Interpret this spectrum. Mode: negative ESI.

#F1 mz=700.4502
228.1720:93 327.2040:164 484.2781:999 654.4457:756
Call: The ion is C34H62N5O10-.
Fragment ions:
- 228.1720 = C11H22N3O2-
- 327.2040 = C15H27N4O4-
- 484.2781 = C22H38N5O7-
- 654.4457 = C33H60N5O8-
